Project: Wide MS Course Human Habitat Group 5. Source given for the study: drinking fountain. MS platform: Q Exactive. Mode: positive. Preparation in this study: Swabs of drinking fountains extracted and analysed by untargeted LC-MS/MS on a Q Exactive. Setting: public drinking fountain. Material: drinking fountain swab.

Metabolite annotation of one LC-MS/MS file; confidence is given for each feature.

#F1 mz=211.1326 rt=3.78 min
(149.0596,100) C9H9O2+ (loss of C3H10O)|(99.0444,92) C5H7O2+ (loss of C7H12O)|(85.0653,73) C5H9O+ (loss of C7H10O2)|(105.0338,65) C7H5O+ (loss of C5H14O2)|(133.1012,56)|(113.0599,49) C6H9O2+ (loss of C6H10O)|(175.1116,34) C12H15O+ (loss of 2 H2O)|(193.1222,33) C12H17O2+ (loss of H2O)|(101.0601,32) C5H9O2+ (loss of C7H10O)|(153.0909,29)|(135.1168,27) C10H15+ (loss of C2H4O3)|(107.0858,26) C8H11+ (loss of C4H8O3)|(147.1167,24) C11H15+ (loss of CH2O2 + H2O)|(93.0703,23) C7H9+ (loss of C5H10O3)|(105.0702,23) C8H9+ (loss of C4H10O3)|(95.0859,22) C7H11+ (loss of C5H8O3)|(81.0704,20) C6H9+ (loss of C6H10O3)|(83.0861,19) C6H11+ (loss of C6H8O3)|(119.0857,19) C9H11+ (loss of C3H8O3)|(150.0631,17)|(95.0496,16) C6H7O+ (loss of C6H12O2)|(111.0807,15) C7H11O+ (loss of C5H8O2)|(211.1324,15) C12H19O3+ precursor|(157.1010,15) C12H13+ (loss of 3 H2O)|(167.1066,15) C10H15O2+ (loss of C2H4O)|(175.1479,14)|(121.1013,13)|(109.1014,13) C8H13+ (loss of C4H6O3)|(79.0547,13) C6H7+ (loss of C6H12O3)|(109.0650,13) C7H9O+ (loss of C5H10O2)|(125.0598,11) C7H9O2+ (loss of C5H10O)|(123.0806,11)|(135.0804,11)|(151.1115,11) C10H15O+ (loss of C2H4O2)|(83.0496,10) C5H7O+ (loss of C7H12O2)|(167.0699,10) C9H11O3+ (loss of C3H8)
-> Ion formula C12H19O3+; adduct and structure open. (p = 1.00)

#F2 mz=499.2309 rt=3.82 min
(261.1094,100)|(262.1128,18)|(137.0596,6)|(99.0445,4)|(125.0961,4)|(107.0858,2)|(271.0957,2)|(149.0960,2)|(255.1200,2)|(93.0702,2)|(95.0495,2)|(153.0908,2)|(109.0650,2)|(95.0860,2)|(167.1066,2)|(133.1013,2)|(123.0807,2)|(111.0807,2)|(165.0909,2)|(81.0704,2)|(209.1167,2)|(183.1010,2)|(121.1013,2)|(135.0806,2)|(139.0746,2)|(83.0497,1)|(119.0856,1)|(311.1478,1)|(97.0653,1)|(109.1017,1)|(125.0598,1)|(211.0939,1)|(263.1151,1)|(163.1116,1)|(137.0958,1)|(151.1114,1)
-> Unknown.

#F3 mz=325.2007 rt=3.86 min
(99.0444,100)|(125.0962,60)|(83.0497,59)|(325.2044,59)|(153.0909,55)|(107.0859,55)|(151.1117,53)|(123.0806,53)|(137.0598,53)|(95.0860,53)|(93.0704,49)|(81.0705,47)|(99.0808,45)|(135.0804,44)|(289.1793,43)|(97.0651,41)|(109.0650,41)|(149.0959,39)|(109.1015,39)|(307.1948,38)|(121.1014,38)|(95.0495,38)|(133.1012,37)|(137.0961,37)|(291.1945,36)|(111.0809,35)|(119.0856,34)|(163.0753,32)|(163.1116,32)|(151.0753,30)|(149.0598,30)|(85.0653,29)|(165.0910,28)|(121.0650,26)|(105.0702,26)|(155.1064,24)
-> Unassigned.

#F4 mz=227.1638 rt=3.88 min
(109.1015,100) C8H13+ (loss of C5H10O3)|(209.1534,90) C13H21O2+ (loss of H2O)|(99.0445,80) C5H7O2+ (loss of C8H16O)|(123.0806,76)|(151.1117,57) C10H15O+ (loss of C3H8O2)|(167.1429,45) C11H19O+ (loss of C2H4O2)|(107.0858,42) C8H11+ (loss of C5H12O3)|(125.0962,39)|(133.1012,39)|(191.1428,37) C13H19O+ (loss of 2 H2O)|(149.1324,37) C11H17+ (loss of C2H6O3)|(167.0702,31)|(95.0860,28) C7H11+ (loss of C6H12O3)|(99.0808,28) C6H11O+ (loss of C7H12O2)|(93.0703,27) C7H9+ (loss of C6H14O3)|(153.0909,27)|(81.0704,26) C6H9+ (loss of C7H14O3)|(127.1118,26) C8H15O+ (loss of C5H8O2)|(173.1346,26)|(121.1013,25)|(97.1016,21) C7H13+ (loss of C6H10O3)|(135.0804,20)|(111.0807,18) C7H11O+ (loss of C6H12O2)|(119.0857,17) C9H11+ (loss of C4H12O3)|(83.0861,16) C6H11+ (loss of C7H12O3)|(85.0653,16) C5H9O+ (loss of C8H14O2)|(210.1571,15)|(189.1119,15)|(131.0856,15) C10H11+ (loss of C3H12O3)|(109.0651,14) C7H9O+ (loss of C6H14O2)|(173.1191,14)|(149.0960,14)|(191.1069,13)|(177.0547,13)|(97.0653,13) C6H9O+ (loss of C7H14O2)|(95.0497,12) C6H7O+ (loss of C7H16O2)
-> Ion C13H23O3+, likely [M+H]+ of C13H22O3; structure open. (p = 0.97)

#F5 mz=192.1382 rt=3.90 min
(119.0493,100) C8H7O+ (loss of C4H11N)|(192.1381,91) C12H18NO+ precursor|(161.0595,14)|(120.0525,10)|(133.0648,9) C9H9O+ (loss of C3H9N)|(135.1167,8) C10H15+ (loss of C2H3NO)|(105.0702,7) C8H9+ (loss of C4H9NO)|(100.0760,6) C5H10NO+ (loss of C7H8)|(133.1011,5)|(93.0703,3)|(107.0858,3)|(91.0546,3)|(147.1168,3)|(109.0650,3)|(175.1479,3)|(119.0854,2)|(175.1116,2)|(162.0629,1)|(79.0547,1)|(135.0804,1)|(81.0704,1)
-> Ion formula C12H18NO+; adduct and structure open. (p = 1.00)

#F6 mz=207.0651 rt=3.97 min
(207.0650,100) C11H11O4+ precursor|(179.0701,32) C10H11O3+ (loss of CO)|(164.0466,26) C9H8O3+•|(149.0596,23) C9H9O2+ (loss of C2H2O2)|(147.0439,22) C9H7O2+ (loss of C2H4O2)|(119.0493,19) C8H7O+ (loss of C3H4O3)|(121.0649,17) C8H9O+ (loss of C3H2O3)|(151.0752,15) C9H11O2+ (loss of C2O2)|(177.0544,12) C10H9O3+ (loss of CH2O)|(192.0414,11) C10H8O4+•|(91.0547,11) C7H7+ (loss of C4H4O4)|(106.0416,9) C7H6O+•|(136.0518,7) C8H8O2+•|(123.0805,6)|(93.0703,6) C7H9+ (loss of C4H2O4)|(149.0959,6)|(93.0339,5) C6H5O+ (loss of C5H6O3)|(123.0442,5) C7H7O2+ (loss of C4H4O2)|(95.0495,4) C6H7O+ (loss of C5H4O3)|(153.0908,4)|(125.0598,4) C7H9O2+ (loss of C4H2O2)|(149.0231,4) C8H5O3+ (loss of C3H6O)|(180.0735,4)|(181.0860,4)|(174.0309,4) C10H6O3+•|(103.0546,4) C8H7+ (loss of C3H4O4)|(107.0858,3) C8H11+ (loss of C3O4)|(109.0651,3) C7H9O+ (loss of C4H2O3)|(165.0501,3)|(99.0444,3) C5H7O2+ (loss of C6H4O2)|(105.0702,3) C8H9+ (loss of C3H2O4)|(133.1011,3)|(133.0648,3) C9H9O+ (loss of C2H2O3)|(137.0602,3) C8H9O2+ (loss of C3H2O2)|(148.0474,2)|(163.0387,2) C9H7O3+ (loss of C2H4O)
-> Ion formula C11H11O4+; adduct and structure open. (p = 1.00).
Structure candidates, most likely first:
4-(hydroxymethyl)-5,7-dimethoxy-3H-2-benzofuran-1-one, COc1cc(OC)c2c(c1CO)COC2=O as [M+H-H2O]+, p=7%
5,7-dimethoxy-1-benzofuran-2-carbaldehyde, COc1cc(OC)c2oc(C=O)cc2c1 as [M+H]+, p=4%
something else, p=89%

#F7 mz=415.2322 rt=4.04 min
(125.0961,100)|(97.1015,77) C7H13+|(189.1119,72) C9H17O4+|(415.2321,50) C21H35O8+ precursor|(227.1274,44) C12H19O4+ (loss of C9H16O4)|(83.0860,23) C6H11+|(107.0857,20) C8H11+|(171.1013,14) C9H15O3+|(397.2215,10) C21H33O7+ (loss of H2O)|(126.0994,9)|(135.0803,9)|(190.1152,8)|(153.0908,8)|(81.0704,7) C6H9+|(228.1308,6)|(98.1048,6)|(79.0547,6) C6H7+|(143.1066,6) C8H15O2+|(93.0703,5) C7H9+|(167.0702,4) C9H11O3+|(111.0806,3)|(398.2242,3)|(245.1374,2)|(83.0496,2)|(108.0892,2)|(181.0495,2)|(109.1014,2)|(99.0444,2)|(85.0652,2)|(84.0892,2)|(117.0701,1)|(172.1046,1)|(101.0964,1)|(91.0545,1)
-> Ion formula C21H35O8+; adduct and structure open. (p = 0.94)

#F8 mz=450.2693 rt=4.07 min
(227.1275,100) C12H19O4+|(415.2321,58) C21H35O8+ (loss of H2O + NH3)|(189.1119,49) C9H17O4+|(245.1380,48) C12H21O5+|(125.0962,46)|(97.1016,27) C7H13+|(397.2216,20) C21H33O7+ (loss of 2 H2O + NH3)|(416.2354,17)|(228.1309,15)|(171.1013,11) C9H15O3+|(107.0858,8) C8H11+|(246.1415,7)|(83.0860,6) C6H11+|(190.1153,6)|(398.2248,5)|(153.0909,5)|(126.0995,5)|(135.0804,5)|(143.1066,4)|(351.2140,3)|(81.0704,3)|(93.0703,3)|(193.1200,3)|(79.0548,2)|(417.2376,2)|(109.1015,2)|(98.1048,2)|(99.0444,2)|(172.1052,2)|(433.2607,2)|(249.1453,1)|(85.0653,1)|(191.1032,1)|(83.0497,1)|(123.0806,1)|(165.0906,1)
-> Tentative composition C21H40NO9+.

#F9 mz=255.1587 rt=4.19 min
(181.1221,100) C11H17O2+ (loss of C3H6O2)|(153.1272,90) C10H17O+ (loss of C4H6O3)|(227.1276,89) C12H19O4+ (loss of C2H4)|(111.0443,85) C6H7O2+ (loss of C8H16O2)|(163.1116,79) C11H15O+ (loss of C3H8O3)|(191.1065,73) C12H15O2+ (loss of C2H8O2)|(195.1378,57) C12H19O2+ (loss of C2H4O2)|(135.1168,39) C10H15+ (loss of C4H8O4)|(109.1014,36) C8H13+ (loss of C6H10O4)|(111.0807,32) C7H11O+ (loss of C7H12O3)|(83.0497,31) C5H7O+ (loss of C9H16O3)|(95.0860,26) C7H11+ (loss of C7H12O4)|(107.0859,24) C8H11+ (loss of C6H12O4)|(81.0704,23) C6H9+ (loss of C8H14O4)|(121.1013,22)|(93.0703,21) C7H9+ (loss of C7H14O4)|(209.1171,21) C12H17O3+ (loss of C2H6O)|(145.1011,19) C11H13+ (loss of C3H10O4)|(255.1584,18) C14H23O4+ precursor|(97.0652,17) C6H9O+ (loss of C8H14O3)|(173.0959,16) C12H13O+ (loss of C2H10O3)|(182.1257,16)|(228.1314,15)|(119.0855,13) C9H11+ (loss of C5H12O4)|(149.0960,13)|(139.0752,13) C8H11O2+ (loss of C6H12O2)|(125.0962,11)|(192.1099,11)|(154.1307,11)|(147.1168,11) C11H15+ (loss of C3H8O4)|(196.1411,11)|(99.0808,11) C6H11O+ (loss of C8H12O3)|(79.0547,10) C6H7+ (loss of C8H16O4)|(131.0855,10) C10H11+ (loss of C4H12O4)|(99.0444,10) C5H7O2+ (loss of C9H16O2)|(83.0861,10) C6H11+ (loss of C8H12O4)
-> Ion formula C14H23O4+; adduct and structure open. (p = 1.00)

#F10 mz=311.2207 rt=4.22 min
(293.2104,100) C18H29O3+ (loss of H2O)|(275.1999,54) C18H27O2+ (loss of 2 H2O)|(95.0859,49) C7H11+|(99.0808,47) C6H11O+|(155.1065,46) C9H15O2+ (loss of C9H16O2)|(109.1014,46) C8H13+|(151.1116,33) C10H15O+ (loss of C8H16O3)|(125.0961,32)|(93.0703,31) C7H9+|(81.0704,31) C6H9+|(139.1116,31) C9H15O+ (loss of C9H16O3)|(107.0858,30) C8H11+|(119.0856,28) C9H11+ (loss of C9H20O4)|(133.1012,28)|(137.0960,25) C9H13O+ (loss of C9H18O3)|(294.2137,24)|(177.1273,23) C12H17O+ (loss of C6H14O3)|(121.1013,22)|(83.0860,22) C6H11+|(123.0805,21)|(111.0807,20) C7H11O+|(179.1065,20) C11H15O2+ (loss of C7H16O2)|(163.1116,20) C11H15O+ (loss of C7H16O3)|(141.0908,18) C8H13O2+ (loss of C10H18O2)|(97.1015,18) C7H13+|(127.1118,18) C8H15O+ (loss of C10H16O3)|(159.1167,18) C12H15+ (loss of C6H16O4)|(149.0959,18)|(95.0495,17) C6H7O+|(161.0959,16) C11H13O+ (loss of C7H18O3)|(97.0652,15) C6H9O+|(135.1168,15) C10H15+ (loss of C8H16O4)|(276.2031,14)|(79.0547,14) C6H7+|(91.0546,14) C7H7+|(109.0650,14) C7H9O+
-> Ion formula C18H31O4+; adduct and structure open. (p = 1.00)

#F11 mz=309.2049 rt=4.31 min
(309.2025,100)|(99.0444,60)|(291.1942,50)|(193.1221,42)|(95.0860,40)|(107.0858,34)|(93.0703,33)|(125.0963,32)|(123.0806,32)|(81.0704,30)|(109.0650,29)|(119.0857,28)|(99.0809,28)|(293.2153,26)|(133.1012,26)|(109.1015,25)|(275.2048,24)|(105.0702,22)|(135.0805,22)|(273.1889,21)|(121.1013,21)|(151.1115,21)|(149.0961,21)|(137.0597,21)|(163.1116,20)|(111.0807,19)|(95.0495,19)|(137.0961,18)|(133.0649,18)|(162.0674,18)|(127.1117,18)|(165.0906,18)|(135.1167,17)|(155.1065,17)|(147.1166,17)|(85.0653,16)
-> Unknown.

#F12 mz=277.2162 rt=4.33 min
(131.0492,100) C9H7O+ (loss of C9H22O)|(132.0569,70) C9H8O+•|(237.0907,37)|(107.0494,36) C7H7O+ (loss of C11H22O)|(121.1013,35)|(95.0859,34) C7H11+ (loss of C11H18O2)|(81.0704,32) C6H9+ (loss of C12H20O2)|(107.0858,31) C8H11+ (loss of C10H18O2)|(277.2198,28)|(93.0703,27) C7H9+ (loss of C11H20O2)|(105.0702,26) C8H9+ (loss of C10H20O2)|(135.1168,26) C10H15+ (loss of C8H14O2)|(177.1637,25) C13H21+ (loss of C5H8O2)|(109.0650,23) C7H9O+ (loss of C11H20O)|(149.1324,22) C11H17+ (loss of C7H12O2)|(91.0546,22) C7H7+ (loss of C11H22O2)|(117.0701,21) C9H9+ (loss of C9H20O2)|(171.1378,20) C10H19O2+ (loss of C8H10)|(109.1015,20) C8H13+ (loss of C10H16O2)|(123.0805,19)|(233.1329,17)|(119.0857,17) C9H11+ (loss of C9H18O2)|(133.1011,17)|(133.0648,15) C9H9O+ (loss of C9H20O)|(147.1166,13) C11H15+ (loss of C7H14O2)|(225.0909,13)|(79.0548,13) C6H7+ (loss of C12H22O2)|(99.0808,12) C6H11O+ (loss of C12H18O)|(103.0546,12) C8H7+ (loss of C10H22O2)|(125.0960,12)|(145.1010,11) C11H13+ (loss of C7H16O2)|(135.0804,11)|(131.0856,10) C10H11+ (loss of C8H18O2)|(159.1167,10) C12H15+ (loss of C6H14O2)|(85.0653,10) C5H9O+ (loss of C13H20O)|(99.0444,10) C5H7O2+ (loss of C13H22)
-> Ion formula C18H29O2+; adduct and structure open. (p = 1.00)

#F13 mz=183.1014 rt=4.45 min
(165.0909,100) C10H13O2+ (loss of H2O)|(183.1015,70) C10H15O3+ precursor|(166.0943,13)|(125.0598,10) C7H9O2+ (loss of C3H6O)|(95.0859,9) C7H11+ (loss of C3H4O3)|(123.0806,9)|(137.0960,8) C9H13O+ (loss of CH2O2)|(81.0340,8) C5H5O+ (loss of C5H10O2)|(93.0703,8) C7H9+ (loss of C3H6O3)|(81.0704,8) C6H9+ (loss of C4H6O3)|(109.1014,7) C8H13+ (loss of C2H2O3)|(95.0496,7) C6H7O+ (loss of C4H8O2)|(139.1116,6) C9H15O+ (loss of CO2)|(97.0651,6) C6H9O+ (loss of C4H6O2)|(113.9639,6)|(99.0444,6) C5H7O2+ (loss of C5H8O)|(123.0442,5) C7H7O2+ (loss of C3H8O)|(119.0856,5) C9H11+ (loss of CH2O2 + H2O)|(85.0653,4) C5H9O+ (loss of C5H6O2)|(131.9742,4)|(121.1014,4)|(83.0496,4)|(79.0547,3)|(147.0805,3)|(109.0650,3)|(97.1015,3)|(91.0546,3)|(155.1063,3)|(99.0808,3)|(107.0859,3)|(155.0705,3)|(109.0288,2)|(153.0544,2)|(111.0808,2)|(83.0861,2)|(105.0702,2)
-> Ion formula C10H15O3+; adduct and structure open. (p = 1.00)

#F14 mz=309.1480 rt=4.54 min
(309.1478,100) C20H21O3+ precursor|(137.0596,61) C8H9O2+ (loss of C12H12O)|(162.0674,57) C10H10O2+•|(133.0647,47) C9H9O+ (loss of C11H12O2)|(235.0749,45) C16H11O2+ (loss of C4H10O)|(107.0494,44) C7H7O+|(161.0594,37) C10H9O2+ (loss of C10H12O)|(267.1010,23) C17H15O3+ (loss of C3H6)|(277.1216,20) C19H17O2+ (loss of CH4O)|(185.0959,19) C13H13O+ (loss of C7H8O2)|(147.0802,19) C10H11O+ (loss of C10H10O2)|(147.0439,18) C9H7O2+ (loss of C11H14O)|(229.0856,18) C14H13O3+ (loss of C6H8)|(255.1010,18) C16H15O3+ (loss of C4H6)|(163.0745,15) C10H11O2+ (loss of C10H10O)|(105.0701,15) C8H9+|(131.0492,14) C9H7O+ (loss of C11H14O2)|(249.1270,13) C18H17O+ (loss of C2H4O2)|(157.0646,12) C11H9O+ (loss of C9H12O2)|(236.0787,11)|(207.0801,10) C15H11O+ (loss of C5H10O2)|(175.0751,9) C11H11O2+ (loss of C9H10O)|(171.0800,9) C12H11O+ (loss of C8H10O2)|(131.0855,8) C10H11+ (loss of C10H10O3)|(91.0546,8) C7H7+|(149.0596,7) C9H9O2+ (loss of C11H12O)|(201.0904,7) C13H13O2+ (loss of C7H8O)|(157.1010,7) C12H13+ (loss of C8H8O3)|(117.0700,7) C9H9+ (loss of C11H12O3)|(138.0630,6)|(119.0493,6) C8H7O+ (loss of C12H14O2)|(213.0906,6) C14H13O2+ (loss of C6H8O)|(187.0751,6) C12H11O2+ (loss of C8H10O)|(130.0414,6)|(121.0648,6) C8H9O+ (loss of C12H12O2)|(93.0702,6) C7H9+
-> Ion formula C20H21O3+; adduct and structure open. (p = 0.98)

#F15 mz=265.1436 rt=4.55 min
(135.0804,100)|(247.1325,50) C15H19O3+ (loss of H2O)|(265.1463,37) C15H21O4+ precursor|(249.1847,33)|(99.0444,33) C5H7O2+ (loss of C10H14O2)|(205.1220,32) C13H17O2+ (loss of C2H4O2)|(95.0859,32) C7H11+ (loss of C8H10O4)|(109.0650,32) C7H9O+ (loss of C8H12O3)|(187.1116,29) C13H15O+ (loss of C2H6O3)|(107.0858,27) C8H11+ (loss of C7H10O4)|(95.0495,26) C6H7O+ (loss of C9H14O3)|(93.0702,25) C7H9+ (loss of C8H12O4)|(81.0704,23) C6H9+ (loss of C9H12O4)|(119.0856,23) C9H11+ (loss of C6H10O4)|(101.0601,22) C5H9O2+ (loss of C10H12O2)|(123.0805,20)|(137.0960,19) C9H13O+ (loss of C6H8O3)|(149.0959,19)|(147.0801,18) C10H11O+ (loss of C5H10O3)|(183.1013,17) C10H15O3+ (loss of C5H6O)|(165.0908,17) C10H13O2+ (loss of C5H8O2)|(121.1013,17)|(105.0702,17) C8H9+ (loss of C7H12O4)|(97.0652,16) C6H9O+ (loss of C9H12O3)|(109.1015,16) C8H13+ (loss of C7H8O4)|(145.1011,15) C11H13+ (loss of C4H8O4)|(85.0653,14) C5H9O+ (loss of C10H12O3)|(249.1479,14)|(209.1167,13) C12H17O3+ (loss of C3H4O)|(89.0238,13) C3H5O3+ (loss of C12H16O)|(111.0807,13) C7H11O+ (loss of C8H10O3)|(121.0650,12) C8H9O+ (loss of C7H12O3)|(99.0808,12) C6H11O+ (loss of C9H10O3)|(229.1222,12) C15H17O2+ (loss of 2 H2O)|(147.1170,11) C11H15+ (loss of C4H6O4)|(125.0597,11) C7H9O2+ (loss of C8H12O2)
-> Ion formula C15H21O4+; adduct and structure open. (p = 1.00)

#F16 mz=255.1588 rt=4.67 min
(227.1274,100) C12H19O4+ (loss of C2H4)|(163.1115,60) C11H15O+ (loss of C3H8O3)|(135.1167,36) C10H15+ (loss of C4H8O4)|(95.0859,18) C7H11+ (loss of C7H12O4)|(145.1010,18) C11H13+ (loss of C3H10O4)|(228.1308,17)|(181.1220,14) C11H17O2+ (loss of C3H6O2)|(107.0858,11) C8H11+ (loss of C6H12O4)|(93.0703,10) C7H9+ (loss of C7H14O4)|(121.1012,10)|(164.1149,9)|(81.0704,8) C6H9+ (loss of C8H14O4)|(119.0856,6) C9H11+ (loss of C5H12O4)|(79.0547,5) C6H7+ (loss of C8H16O4)|(136.1200,5)|(83.0860,5) C6H11+ (loss of C8H12O4)|(107.0494,4) C7H7O+ (loss of C7H16O3)|(109.1013,4) C8H13+ (loss of C6H10O4)|(209.1165,4)|(211.2055,3)|(99.0444,3)|(125.0598,3)|(95.0495,2)|(117.0700,2)|(146.1043,2)|(121.0649,2)|(182.1255,2)|(105.0701,2)|(255.1585,2) C14H23O4+ precursor|(237.1843,2)|(97.0652,2)|(173.0960,2)|(133.1010,2)|(97.0288,2)|(139.0752,2)|(83.0496,2)
-> Ion C14H23O4+, likely [M+H]+ of C14H22O4; structure open. (p = 1.00)

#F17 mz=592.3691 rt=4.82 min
(189.1120,100) C9H17O4+|(227.1275,91) C12H19O4+|(125.0962,85)|(387.2373,60) C20H35O7+|(97.1016,50) C7H13+|(369.2267,47) C20H33O6+|(415.2321,31) C21H35O8+ (loss of C8H19NO3)|(245.1380,28) C12H21O5+|(539.3209,26) C29H47O9+ (loss of 2 H2O + NH3)|(557.3313,24) C29H49O10+ (loss of H2O + NH3)|(171.1014,23) C9H15O3+|(107.0858,17) C8H11+|(388.2405,16)|(228.1310,14)|(397.2215,14)|(153.0909,13)|(83.0861,13) C6H11+|(143.1066,12) C8H15O2+|(370.2299,11)|(558.3350,11)|(190.1153,10)|(540.3240,10)|(416.2352,9)|(79.0548,7) C6H7+|(126.0995,7)|(135.0805,7)|(81.0704,6) C6H9+|(246.1413,4)|(93.0705,4) C7H9+|(398.2252,4)|(98.1049,4)|(109.1014,4)|(111.0806,4)|(295.1902,3)|(199.1327,3)|(277.1803,3)
-> Ion C29H54NO11+, likely [M+NH4]+ of C29H50O11; structure open. (p = 1.00)

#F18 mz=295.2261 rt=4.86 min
(133.0648,100) C9H9O+ (loss of C9H22O2)|(277.2155,81) C18H29O2+ (loss of H2O)|(295.2259,76) C18H31O3+ precursor|(95.0859,59) C7H11+|(81.0704,59) C6H9+|(93.0703,44) C7H9+|(109.1014,44) C8H13+ (loss of C10H18O3)|(151.1117,44) C10H15O+ (loss of C8H16O2)|(107.0858,39) C8H11+ (loss of C10H20O3)|(99.0808,37) C6H11O+ (loss of C12H20O2)|(121.1013,36)|(279.2312,36)|(133.1011,29)|(125.0961,29)|(167.1065,27) C10H15O2+ (loss of C8H16O)|(135.1168,25) C10H15+ (loss of C8H16O3)|(119.0858,22) C9H11+ (loss of C9H20O3)|(278.2189,21)|(147.1168,21) C11H15+ (loss of C7H16O3)|(97.1016,21) C7H13+ (loss of C11H18O3)|(79.0548,21) C6H7+|(195.1014,20) C11H15O3+ (loss of C7H16)|(105.0702,20) C8H9+ (loss of C10H22O3)|(111.0807,20) C7H11O+ (loss of C11H20O2)|(83.0860,19) C6H11+|(137.0961,18) C9H13O+ (loss of C9H18O2)|(149.1324,18) C11H17+ (loss of C7H14O3)|(139.1116,18) C9H15O+ (loss of C9H16O2)|(123.0806,17)|(95.0495,17) C6H7O+|(109.0651,16) C7H9O+ (loss of C11H22O2)|(97.0653,16) C6H9O+ (loss of C12H22O2)|(277.1797,15)|(123.1169,15) C9H15+ (loss of C9H16O3)|(153.0908,15)|(163.1116,15) C11H15O+ (loss of C7H16O2)
-> Ion formula C18H31O3+; adduct and structure open. (p = 1.00)
